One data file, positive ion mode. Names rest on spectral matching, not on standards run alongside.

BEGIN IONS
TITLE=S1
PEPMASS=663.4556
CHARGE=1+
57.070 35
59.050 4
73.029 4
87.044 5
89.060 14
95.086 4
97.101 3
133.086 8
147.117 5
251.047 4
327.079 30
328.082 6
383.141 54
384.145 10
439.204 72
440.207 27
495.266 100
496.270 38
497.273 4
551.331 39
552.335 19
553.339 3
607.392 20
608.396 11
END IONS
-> Level 3: C42H63O4P | [M+H]+ | Tris(2,4-di-tert-butylphenyl)phosphate or isomer | CC(C)(C)c1ccc(OP(=O)(Oc2ccc(C(C)(C)C)cc2C(C)(C)C)Oc2ccc(C(C)(C)C)cc2C(C)(C)C)c(C(C)(C)C)c1. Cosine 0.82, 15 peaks. Observed at 7.6 min.
Annotated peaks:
- 607.392: C38H56O4P+ (C4H8 lost)
- 552.335: C34H49O4P+•
- 551.331: C34H48O4P+
- 495.266: C30H40O4P+
- 439.204: C26H32O4P+
- 383.141: C22H24O4P+
- 327.079: C18H16O4P+

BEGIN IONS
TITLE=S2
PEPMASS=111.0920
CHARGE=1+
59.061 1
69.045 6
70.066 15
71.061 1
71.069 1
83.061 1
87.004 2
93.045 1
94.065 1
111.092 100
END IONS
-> Ion formula C6H11N2+; adduct and structure open. Estimated probability 1.00. Observed at 7.7 min.
Annotated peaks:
- 111.092: C6H11N2+ precursor
- 94.065: C6H8N+ (NH3 lost)
- 83.061: C4H7N2+ (C2H4 lost)
- 71.061: C3H7N2+ (C3H4 lost)
- 70.066: C4H8N+ (C2H3N lost)
- 69.045: C3H5N2+ (C3H6 lost)
- 59.061: C2H7N2+ (C4H4 lost)

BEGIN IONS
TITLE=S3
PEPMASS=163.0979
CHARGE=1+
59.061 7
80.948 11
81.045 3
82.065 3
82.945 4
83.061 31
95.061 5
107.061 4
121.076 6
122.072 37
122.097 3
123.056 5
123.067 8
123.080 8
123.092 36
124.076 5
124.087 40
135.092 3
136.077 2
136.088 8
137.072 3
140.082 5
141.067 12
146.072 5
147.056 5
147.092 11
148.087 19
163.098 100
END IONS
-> Ion formula C8H11N4+; adduct and structure open. Estimated probability 0.91. Observed at 7.7 min.
Annotated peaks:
- 163.098: C8H11N4+ precursor
- 146.072: C8H8N3+ (NH3 lost)
- 136.088: C7H10N3+ (HCN lost)
- 124.087: C6H10N3+ (C2HN lost)
- 123.092: C7H11N2+ (CN2 lost)
- 123.080: C6H9N3+•
- 123.067: C5H7N4+ (C3H4 lost)
- 122.072: C6H8N3+ (C2H3N lost)
- 121.076: C7H9N2+ (CH2N2 lost)
- 107.061: C6H7N2+ (C2H4N2 lost)
- 95.061: C5H7N2+ (C3H4N2 lost)
- 83.061: C4H7N2+ (C4H4N2 lost)
- 82.065: C5H8N+ (C3H3N3 lost)
- 81.045: C4H5N2+ (C4H6N2 lost)
- 59.061: C2H7N2+

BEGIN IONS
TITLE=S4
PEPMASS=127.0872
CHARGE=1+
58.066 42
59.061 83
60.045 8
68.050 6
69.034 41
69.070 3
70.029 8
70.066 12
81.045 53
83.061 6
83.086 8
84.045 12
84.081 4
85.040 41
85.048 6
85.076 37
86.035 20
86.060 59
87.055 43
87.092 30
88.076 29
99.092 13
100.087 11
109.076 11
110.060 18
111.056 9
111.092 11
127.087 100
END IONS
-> Ion formula C6H11N2O+; adduct and structure open. Estimated probability 0.97. Observed at 7.4 min.
Annotated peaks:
- 127.087: C6H11N2O+ precursor
- 111.056: C5H7N2O+ (CH4 lost)
- 110.060: C6H8NO+ (NH3 lost)
- 109.076: C6H9N2+ (H2O lost)
- 99.092: C5H11N2+ (CO lost)
- 88.076: C4H10NO+ (C2HN lost)
- 87.055: C3H7N2O+ (C3H4 lost)
- 86.060: C4H8NO+ (C2H3N lost)
- 85.076: C4H9N2+ (C2H2O lost)
- 85.040: C3H5N2O+ (C3H6 lost)
- 84.081: C5H10N+ (HNCO lost)
- 84.045: C4H6NO+ (C2H5N lost)
- 83.061: C4H7N2+ (C2H4O lost)
- 81.045: C4H5N2+ (C2H6O lost)
- 70.066: C4H8N+ (C2H3NO lost)
- 70.029: C3H4NO+ (C3H7N lost)
- 69.034: C4H5O+ (C2H6N2 lost)
- 68.050: C4H6N+ (C2H5NO lost)
- 60.045: C2H6NO+ (C4H5N lost)
- 59.061: C2H7N2+ (C4H4O lost)
- 58.066: C3H8N+ (C3H3NO lost)

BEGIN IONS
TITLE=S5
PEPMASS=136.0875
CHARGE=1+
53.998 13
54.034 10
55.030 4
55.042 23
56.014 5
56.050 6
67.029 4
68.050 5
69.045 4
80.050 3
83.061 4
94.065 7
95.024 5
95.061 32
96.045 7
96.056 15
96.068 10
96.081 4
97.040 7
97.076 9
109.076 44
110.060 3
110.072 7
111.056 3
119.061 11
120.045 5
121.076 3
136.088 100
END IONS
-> Ion formula C7H10N3+; adduct and structure open. Estimated probability 0.94. Observed at 7.6 min.
Annotated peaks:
- 136.088: C7H10N3+ precursor
- 119.061: C7H7N2+ (NH3 lost)
- 110.072: C5H8N3+ (C2H2 lost)
- 109.076: C6H9N2+ (HCN lost)
- 97.076: C5H9N2+ (C2HN lost)
- 96.081: C6H10N+ (CN2 lost)
- 96.056: C4H6N3+ (C3H4 lost)
- 95.061: C5H7N2+ (C2H3N lost)
- 94.065: C6H8N+ (CH2N2 lost)
- 83.061: C4H7N2+ (C3H3N lost)
- 80.050: C5H6N+ (C2H4N2 lost)
- 69.045: C3H5N2+ (C4H5N lost)
- 68.050: C4H6N+ (C3H4N2 lost)
- 67.029: C3H3N2+ (C4H7N lost)
- 56.050: C3H6N+ (C4H4N2 lost)
- 55.030: C2H3N2+ (C5H7N lost)
- 54.034: C3H4N+ (C4H6N2 lost)

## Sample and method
MS platform: Q-Exactive
This injection: run type: blank
Dataset: assorted dataset
Tags: hypoxia atherosclerosis sleep apnea
Repository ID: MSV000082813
